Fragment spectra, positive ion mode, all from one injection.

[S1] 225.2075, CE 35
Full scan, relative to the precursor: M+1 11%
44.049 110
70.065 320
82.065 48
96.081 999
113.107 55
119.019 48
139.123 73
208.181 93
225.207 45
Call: C12H25N4+; most likely C12H24N4 as [M+H]+. No structure assigned. RT = 680 s.
Ranked candidates for C12H24N4 [M+H]+: CC1CC2NC(C)NC3NC(C)CC(N1)C23 0.19; 5,12-dimethyl-1,4,8,11-tetrazacyclotetradeca-4,11-diene, CC1=NCCNCCC(C)=NCCNCC1 0.08; CC1CC2NC(C)CC3NC(C)CC(N1)N32 0.07; something else 0.66
Peaks: m/z 225.207 C12H25N4+ precursor; m/z 208.181 C12H22N3+ (loss of NH3); m/z 139.123 C8H15N2+ (loss of C4H10N2); m/z 113.107 C6H13N2+ (loss of C6H12N2); m/z 96.081 C6H10N+ (loss of C6H15N3); m/z 82.065 C5H8N+ (loss of C7H17N3); m/z 70.065 C4H8N+ (loss of C8H17N3); m/z 44.049 C2H6N+ (loss of C10H19N3)

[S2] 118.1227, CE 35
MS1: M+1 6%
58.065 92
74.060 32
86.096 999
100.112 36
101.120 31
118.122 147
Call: Composition C6H16NO+; not identified further. RT = 673 s.
Peaks: m/z 118.122 C6H16NO+ precursor; m/z 86.096 C5H12N+ (loss of CH4O); m/z 58.065 C3H8N+ (loss of C3H8O)

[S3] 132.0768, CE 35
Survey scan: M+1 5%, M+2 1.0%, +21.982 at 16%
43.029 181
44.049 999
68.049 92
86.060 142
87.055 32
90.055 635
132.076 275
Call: [M+H]+, C4H9N3O2, OC(=O)CN(C)C(=N)N, Creatine [level 2]. (Organic acids and derivatives / Carboxylic acids and derivatives). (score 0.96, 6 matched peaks). RT = 683 s.
Peaks: m/z 132.076 C4H10N3O2+ precursor; m/z 90.055 C3H8NO2+ (loss of CH2N2); m/z 87.055 C3H7N2O+ (loss of CH3NO); m/z 44.049 C2H6N+ (loss of C2H4N2O2)

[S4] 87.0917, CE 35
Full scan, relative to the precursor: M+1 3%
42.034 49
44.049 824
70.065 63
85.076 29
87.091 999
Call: Composition C4H11N2+; not identified further. Likely class: Diazinanes. RT = 683 s.
Peaks: m/z 87.091 C4H11N2+ precursor; m/z 70.065 C4H8N+ (loss of NH3); m/z 44.049 C2H6N+ (loss of C2H5N); m/z 42.034 C2H4N+ (loss of C2H7N)

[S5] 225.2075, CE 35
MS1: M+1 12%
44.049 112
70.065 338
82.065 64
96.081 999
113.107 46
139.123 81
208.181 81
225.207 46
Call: C12H25N4+; most likely C12H24N4 as [M+H]+. No structure assigned. RT = 675 s.
Ranked candidates for C12H24N4 [M+H]+: CC1CC2NC(C)NC3NC(C)CC(N1)C23 0.19; 5,12-dimethyl-1,4,8,11-tetrazacyclotetradeca-4,11-diene, CC1=NCCNCCC(C)=NCCNCC1 0.08; CC1CC2NC(C)CC3NC(C)CC(N1)N32 0.07; something else 0.66
Peaks: m/z 225.207 C12H25N4+ precursor; m/z 208.181 C12H22N3+ (loss of NH3); m/z 139.123 C8H15N2+ (loss of C4H10N2); m/z 113.107 C6H13N2+ (loss of C6H12N2); m/z 96.081 C6H10N+ (loss of C6H15N3); m/z 82.065 C5H8N+ (loss of C7H17N3); m/z 70.065 C4H8N+ (loss of C8H17N3); m/z 44.049 C2H6N+ (loss of C10H19N3)

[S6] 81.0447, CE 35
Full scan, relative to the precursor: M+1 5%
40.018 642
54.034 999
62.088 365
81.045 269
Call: Composition C4H5N2+; not identified further. RT = 675 s.
Peaks: m/z 81.045 C4H5N2+ precursor; m/z 54.034 C3H4N+ (loss of HCN); m/z 40.018 C2H2N+ (loss of C2H3N)

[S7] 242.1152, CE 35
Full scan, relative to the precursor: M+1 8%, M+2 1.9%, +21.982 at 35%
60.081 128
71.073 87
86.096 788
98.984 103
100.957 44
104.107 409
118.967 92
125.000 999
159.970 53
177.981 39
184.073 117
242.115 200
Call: Composition C8H21NO5P+; not identified further. RT = 680 s.
Ranked candidates: C[N+](C)(C)CCOP(=O)(O)OCCCO as [M+H]+ 0.17; CC(O)COP(=O)([O-])OCC[N+](C)(C)C as [M+H]+ (in silico) 0.10; CC(CO)OP(=O)([O-])OCC[N+](C)(C)C as [M+H]+ (in silico) 0.05; something else 0.68
Peaks: m/z 242.115 C8H21NO5P+ precursor; m/z 184.073 C5H15NO4P+ (loss of C3H6O); m/z 125.000 C2H6O4P+ (loss of C6H15NO); m/z 104.107 C5H14NO+ (loss of C3H7O4P); m/z 98.984 H4O4P+ (loss of C8H17NO); m/z 86.096 C5H12N+ (loss of C3H9O5P); m/z 60.081 C3H10N+ (loss of C5H11O5P)

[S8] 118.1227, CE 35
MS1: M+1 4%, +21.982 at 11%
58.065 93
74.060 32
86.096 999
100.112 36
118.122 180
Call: Composition C6H16NO+; not identified further. RT = 678 s.
Peaks: m/z 118.122 C6H16NO+ precursor; m/z 86.096 C5H12N+ (loss of CH4O); m/z 58.065 C3H8N+ (loss of C3H8O)

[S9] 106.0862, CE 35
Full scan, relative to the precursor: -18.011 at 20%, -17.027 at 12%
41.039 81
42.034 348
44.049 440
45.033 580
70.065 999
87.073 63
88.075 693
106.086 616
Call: Diethanolamine, C4H11NO2, [M+H]+, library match (level 2). SMILES OCCNCCO. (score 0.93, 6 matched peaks). RT = 667 s.
Peaks: m/z 106.086 C4H12NO2+ precursor; m/z 88.075 C4H10NO+ (loss of H2O); m/z 70.065 C4H8N+ (loss of 2 H2O); m/z 45.033 C2H5O+ (loss of C2H7NO); m/z 44.049 C2H6N+ (loss of C2H6O2); m/z 42.034 C2H4N+ (loss of C2H8O2); m/z 41.039 C3H5+ (loss of CH7NO2)

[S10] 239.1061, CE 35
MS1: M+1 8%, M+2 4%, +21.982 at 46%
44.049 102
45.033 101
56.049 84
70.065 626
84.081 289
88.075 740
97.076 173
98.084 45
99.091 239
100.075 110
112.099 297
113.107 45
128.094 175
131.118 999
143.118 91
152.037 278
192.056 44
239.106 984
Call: [M+H]+, C8H18N2O4S, O=S(=O)(O)CCN1CCN(CCO)CC1, 4-(2-Hydroxyethyl)-1-piperazineethanesulfonic acid [level 2]. Compound class: Organoheterocyclic compounds > Diazinanes. RT = 679 s.
Peaks: m/z 239.106 C8H19N2O4S+ precursor; m/z 152.037 C4H10NO3S+ (loss of C4H9NO); m/z 143.118 C7H15N2O+ (*CN1CCN(CCO)CC1); m/z 131.118 C6H15N2O+ (*N1CCN(CCO)CC1); m/z 100.075 C5H10NO+ (loss of C3H9NO3S); m/z 99.091 C5H11N2+ (loss of C3H8O4S); m/z 97.076 C5H9N2+ (loss of C3H10O4S); m/z 88.075 C4H10NO+ (loss of C4H9NO3S); m/z 84.081 C5H10N+ (loss of C3H9NO4S); m/z 70.065 C4H8N+ (loss of C4H11NO4S); m/z 45.033 C2H5O+ (loss of C6H14N2O3S); m/z 44.049 C2H6N+ (loss of C6H13NO4S)

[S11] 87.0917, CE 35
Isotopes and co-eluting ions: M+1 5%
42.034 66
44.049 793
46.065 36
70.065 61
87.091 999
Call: Composition C4H11N2+; not identified further. RT = 674 s.
Peaks: m/z 87.091 C4H11N2+ precursor; m/z 70.065 C4H8N+ (loss of NH3); m/z 46.065 C2H8N+ (loss of C2H3N); m/z 44.049 C2H6N+ (loss of C2H5N); m/z 42.034 C2H4N+ (loss of C2H7N)

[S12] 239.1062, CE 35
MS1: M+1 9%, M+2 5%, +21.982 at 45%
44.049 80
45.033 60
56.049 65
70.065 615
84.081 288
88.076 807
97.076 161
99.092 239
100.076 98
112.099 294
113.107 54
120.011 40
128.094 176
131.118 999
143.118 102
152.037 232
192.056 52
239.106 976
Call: [M+H]+ of 4-(2-Hydroxyethyl)-1-piperazineethanesulfonic acid (C8H18N2O4S); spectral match. O=S(=O)(O)CCN1CCN(CCO)CC1. RT = 674 s.
Peaks: m/z 239.106 C8H19N2O4S+ precursor; m/z 152.037 C4H10NO3S+ (loss of C4H9NO); m/z 143.118 C7H15N2O+ (*CN1CCN(CCO)CC1); m/z 131.118 C6H15N2O+ (*N1CCN(CCO)CC1); m/z 100.076 C5H10NO+ (loss of C3H9NO3S); m/z 99.092 C5H11N2+ (loss of C3H8O4S); m/z 97.076 C5H9N2+ (loss of C3H10O4S); m/z 88.076 C4H10NO+ (loss of C4H9NO3S); m/z 84.081 C5H10N+ (loss of C3H9NO4S); m/z 70.065 C4H8N+ (loss of C4H11NO4S); m/z 45.033 C2H5O+ (loss of C6H14N2O3S); m/z 44.049 C2H6N+ (loss of C6H13NO4S)

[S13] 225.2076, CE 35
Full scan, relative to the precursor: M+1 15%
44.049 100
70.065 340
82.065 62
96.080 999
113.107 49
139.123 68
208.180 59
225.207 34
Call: C12H25N4+; most likely C12H24N4 as [M+H]+. No structure assigned. RT = 670 s.
Ranked candidates for C12H24N4 [M+H]+: CC1CC2NC(C)NC3NC(C)CC(N1)C23 0.19; 5,12-dimethyl-1,4,8,11-tetrazacyclotetradeca-4,11-diene, CC1=NCCNCCC(C)=NCCNCC1 0.08; CC1CC2NC(C)CC3NC(C)CC(N1)N32 0.07; something else 0.66
Peaks: m/z 225.207 C12H25N4+ precursor; m/z 208.180 C12H22N3+ (loss of NH3); m/z 139.123 C8H15N2+ (loss of C4H10N2); m/z 113.107 C6H13N2+ (loss of C6H12N2); m/z 96.080 C6H10N+ (loss of C6H15N3); m/z 82.065 C5H8N+ (loss of C7H17N3); m/z 70.065 C4H8N+ (loss of C8H17N3); m/z 44.049 C2H6N+ (loss of C10H19N3)

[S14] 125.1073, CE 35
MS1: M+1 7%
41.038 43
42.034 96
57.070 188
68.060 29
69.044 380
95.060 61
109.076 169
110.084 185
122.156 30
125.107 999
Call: Composition C7H13N2+; not identified further. RT = 666 s.
Peaks: m/z 125.107 C7H13N2+ precursor; m/z 109.076 C6H9N2+ (loss of CH4); m/z 95.060 C5H7N2+ (loss of C2H6); m/z 69.044 C3H5N2+ (loss of C4H8); m/z 57.070 C4H9+ (loss of C3H4N2); m/z 42.034 C2H4N+ (loss of C5H9N); m/z 41.038 C3H5+ (loss of C4H8N2)

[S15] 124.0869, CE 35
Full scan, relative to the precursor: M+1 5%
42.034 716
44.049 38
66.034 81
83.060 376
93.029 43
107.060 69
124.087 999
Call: Composition C6H10N3+; not identified further. RT = 670 s.
Peaks: m/z 124.087 C6H10N3+ precursor; m/z 107.060 C6H7N2+ (loss of NH3); m/z 83.060 C4H7N2+ (loss of C2H3N); m/z 66.034 C4H4N+ (loss of C2H6N2); m/z 44.049 C2H6N+ (loss of C4H4N2); m/z 42.034 C2H4N+ (loss of C4H6N2)

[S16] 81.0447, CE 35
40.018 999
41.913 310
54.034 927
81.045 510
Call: Composition C4H5N2+; not identified further. RT = 680 s.
Peaks: m/z 81.045 C4H5N2+ precursor; m/z 54.034 C3H4N+ (loss of HCN); m/z 40.018 C2H2N+ (loss of C2H3N)

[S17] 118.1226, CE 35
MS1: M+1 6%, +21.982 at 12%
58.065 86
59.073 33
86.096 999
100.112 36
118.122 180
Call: Composition C6H16NO+; not identified further. RT = 669 s.
Peaks: m/z 118.122 C6H16NO+ precursor; m/z 86.096 C5H12N+ (loss of CH4O); m/z 58.065 C3H8N+ (loss of C3H8O)

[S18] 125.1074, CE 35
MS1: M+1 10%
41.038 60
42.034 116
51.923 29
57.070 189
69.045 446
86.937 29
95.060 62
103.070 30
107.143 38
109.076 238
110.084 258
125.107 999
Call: Composition C7H13N2+; not identified further. Likely class: Azoles. RT = 676 s.
Peaks: m/z 125.107 C7H13N2+ precursor; m/z 109.076 C6H9N2+ (loss of CH4); m/z 95.060 C5H7N2+ (loss of C2H6); m/z 69.045 C3H5N2+ (loss of C4H8); m/z 57.070 C4H9+ (loss of C3H4N2); m/z 42.034 C2H4N+ (loss of C5H9N); m/z 41.038 C3H5+ (loss of C4H8N2)

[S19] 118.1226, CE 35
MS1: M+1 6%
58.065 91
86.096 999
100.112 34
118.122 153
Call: Composition C6H16NO+; not identified further. RT = 683 s.
Peaks: m/z 118.122 C6H16NO+ precursor; m/z 86.096 C5H12N+ (loss of CH4O); m/z 58.065 C3H8N+ (loss of C3H8O)

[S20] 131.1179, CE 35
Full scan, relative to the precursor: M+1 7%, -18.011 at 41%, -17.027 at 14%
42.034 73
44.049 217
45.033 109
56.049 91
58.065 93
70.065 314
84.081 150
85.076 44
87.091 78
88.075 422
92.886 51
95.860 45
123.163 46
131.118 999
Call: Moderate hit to 1-Piperazineethanol, OCCN1CCNCC1; C6H14N2O as [M+H]+. The formula is firmer than the structure. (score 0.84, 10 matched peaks). RT = 666 s.
Peaks: m/z 131.118 C6H15N2O+ precursor; m/z 88.075 C4H10NO+ (loss of C2H5N); m/z 87.091 C4H11N2+ (loss of C2H4O); m/z 85.076 C4H9N2+ (loss of C2H6O); m/z 84.081 C5H10N+ (loss of CH5NO); m/z 70.065 C4H8N+ (loss of C2H7NO); m/z 58.065 C3H8N+ (loss of C3H7NO); m/z 56.049 C3H6N+ (loss of C3H9NO); m/z 45.033 C2H5O+ (loss of C4H10N2); m/z 44.049 C2H6N+ (loss of C4H9NO); m/z 42.034 C2H4N+ (loss of C4H11NO)

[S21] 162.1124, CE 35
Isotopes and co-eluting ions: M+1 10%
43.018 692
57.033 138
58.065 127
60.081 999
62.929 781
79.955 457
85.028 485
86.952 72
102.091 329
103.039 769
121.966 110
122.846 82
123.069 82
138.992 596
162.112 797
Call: Composition C7H16NO3+; not identified further. RT = 682 s.
Peaks: m/z 162.112 C7H16NO3+ precursor; m/z 103.039 C4H7O3+ (loss of C3H9N); m/z 102.091 C5H12NO+ (loss of C2H4O2); m/z 85.028 C4H5O2+ (loss of C3H11NO); m/z 60.081 C3H10N+ (loss of C4H6O3); m/z 58.065 C3H8N+ (loss of C4H8O3); m/z 57.033 C3H5O+ (loss of C4H11NO2); m/z 43.018 C2H3O+ (loss of C5H13NO2)

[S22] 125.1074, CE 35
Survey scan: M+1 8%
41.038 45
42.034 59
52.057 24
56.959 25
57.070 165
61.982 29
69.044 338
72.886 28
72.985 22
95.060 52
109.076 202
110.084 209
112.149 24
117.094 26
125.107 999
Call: Composition C7H13N2+; not identified further. Likely class: Azoles. RT = 680 s.
Peaks: m/z 125.107 C7H13N2+ precursor; m/z 109.076 C6H9N2+ (loss of CH4); m/z 95.060 C5H7N2+ (loss of C2H6); m/z 69.044 C3H5N2+ (loss of C4H8); m/z 57.070 C4H9+ (loss of C3H4N2); m/z 42.034 C2H4N+ (loss of C5H9N); m/z 41.038 C3H5+ (loss of C4H8N2)

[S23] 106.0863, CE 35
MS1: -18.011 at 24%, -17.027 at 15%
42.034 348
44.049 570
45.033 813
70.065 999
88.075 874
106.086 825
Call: [M+H]+ of Diethanolamine (C4H11NO2); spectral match. OCCNCCO No standard was run, so an isomer is possible. Belongs to Organonitrogen compounds. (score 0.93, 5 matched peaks). RT = 672 s.
Peaks: m/z 106.086 C4H12NO2+ precursor; m/z 88.075 C4H10NO+ (loss of H2O); m/z 70.065 C4H8N+ (loss of 2 H2O); m/z 45.033 C2H5O+ (loss of C2H7NO); m/z 44.049 C2H6N+ (loss of C2H6O2); m/z 42.034 C2H4N+ (loss of C2H8O2)

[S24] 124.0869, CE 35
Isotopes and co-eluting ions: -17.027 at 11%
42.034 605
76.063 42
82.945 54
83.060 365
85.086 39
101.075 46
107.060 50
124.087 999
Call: Composition C6H10N3+; not identified further. RT = 676 s.
Peaks: m/z 124.087 C6H10N3+ precursor; m/z 107.060 C6H7N2+ (loss of NH3); m/z 83.060 C4H7N2+ (loss of C2H3N); m/z 42.034 C2H4N+ (loss of C4H6N2)

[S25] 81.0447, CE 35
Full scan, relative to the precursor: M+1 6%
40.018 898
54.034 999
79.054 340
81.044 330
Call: Composition C4H5N2+; not identified further. RT = 670 s.
Peaks: m/z 81.044 C4H5N2+ precursor; m/z 54.034 C3H4N+ (loss of HCN); m/z 40.018 C2H2N+ (loss of C2H3N)

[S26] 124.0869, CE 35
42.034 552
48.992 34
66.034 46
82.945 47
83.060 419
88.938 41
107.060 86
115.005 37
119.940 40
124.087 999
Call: Composition C6H10N3+; not identified further. RT = 681 s.
Peaks: m/z 124.087 C6H10N3+ precursor; m/z 107.060 C6H7N2+ (loss of NH3); m/z 83.060 C4H7N2+ (loss of C2H3N); m/z 66.034 C4H4N+ (loss of C2H6N2); m/z 42.034 C2H4N+ (loss of C4H6N2)

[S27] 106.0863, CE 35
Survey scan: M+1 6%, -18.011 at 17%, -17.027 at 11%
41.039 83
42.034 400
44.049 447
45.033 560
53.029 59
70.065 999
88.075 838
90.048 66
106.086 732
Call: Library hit: Diethanolamine; C4H11NO2; [M+H]+; OCCNCCO. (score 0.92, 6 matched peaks). RT = 677 s.
Peaks: m/z 106.086 C4H12NO2+ precursor; m/z 88.075 C4H10NO+ (loss of H2O); m/z 70.065 C4H8N+ (loss of 2 H2O); m/z 45.033 C2H5O+ (loss of C2H7NO); m/z 44.049 C2H6N+ (loss of C2H6O2); m/z 42.034 C2H4N+ (loss of C2H8O2); m/z 41.039 C3H5+ (loss of CH7NO2)

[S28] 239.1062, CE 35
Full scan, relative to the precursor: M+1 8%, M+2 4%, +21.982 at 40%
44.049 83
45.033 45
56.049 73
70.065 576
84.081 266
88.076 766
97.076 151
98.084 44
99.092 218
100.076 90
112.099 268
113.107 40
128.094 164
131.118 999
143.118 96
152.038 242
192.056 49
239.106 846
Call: C8H18N2O4S, seen as [M+H]+. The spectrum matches 4-(2-Hydroxyethyl)-1-piperazineethanesulfonic acid, C(CO)N1CCN(CCS(=O)(=O)O)CC1 (MSI level 2). RT = 666 s.
Peaks: m/z 239.106 C8H19N2O4S+ precursor; m/z 152.038 C4H10NO3S+ (loss of C4H9NO); m/z 143.118 C7H15N2O+ (*CN1CCN(CCO)CC1); m/z 131.118 C6H15N2O+ (*N1CCN(CCO)CC1); m/z 100.076 C5H10NO+ (loss of C3H9NO3S); m/z 99.092 C5H11N2+ (loss of C3H8O4S); m/z 97.076 C5H9N2+ (loss of C3H10O4S); m/z 88.076 C4H10NO+ (loss of C4H9NO3S); m/z 84.081 C5H10N+ (loss of C3H9NO4S); m/z 70.065 C4H8N+ (loss of C4H11NO4S); m/z 45.033 C2H5O+ (loss of C6H14N2O3S); m/z 44.049 C2H6N+ (loss of C6H13NO4S)

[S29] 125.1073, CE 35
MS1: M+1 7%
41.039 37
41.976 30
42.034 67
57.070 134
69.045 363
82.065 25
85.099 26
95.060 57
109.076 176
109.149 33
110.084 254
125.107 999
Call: Composition C7H13N2+; not identified further. Likely class: Azoles. RT = 671 s.
Peaks: m/z 125.107 C7H13N2+ precursor; m/z 109.076 C6H9N2+ (loss of CH4); m/z 95.060 C5H7N2+ (loss of C2H6); m/z 82.065 C5H8N+ (loss of C2H5N); m/z 69.045 C3H5N2+ (loss of C4H8); m/z 57.070 C4H9+ (loss of C3H4N2); m/z 42.034 C2H4N+ (loss of C5H9N); m/z 41.039 C3H5+ (loss of C4H8N2)

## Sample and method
Organism or sample type: Homo sapiens
MS platform: Thermo Orbitrap Fusion Lumos Tribrid
Study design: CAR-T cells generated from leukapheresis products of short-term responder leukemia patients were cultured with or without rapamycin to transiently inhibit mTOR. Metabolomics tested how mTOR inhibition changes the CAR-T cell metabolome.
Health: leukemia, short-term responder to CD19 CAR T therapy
Material: CAR-T cells
Method: HILIC positive mode
Treatment: untreated control
Title: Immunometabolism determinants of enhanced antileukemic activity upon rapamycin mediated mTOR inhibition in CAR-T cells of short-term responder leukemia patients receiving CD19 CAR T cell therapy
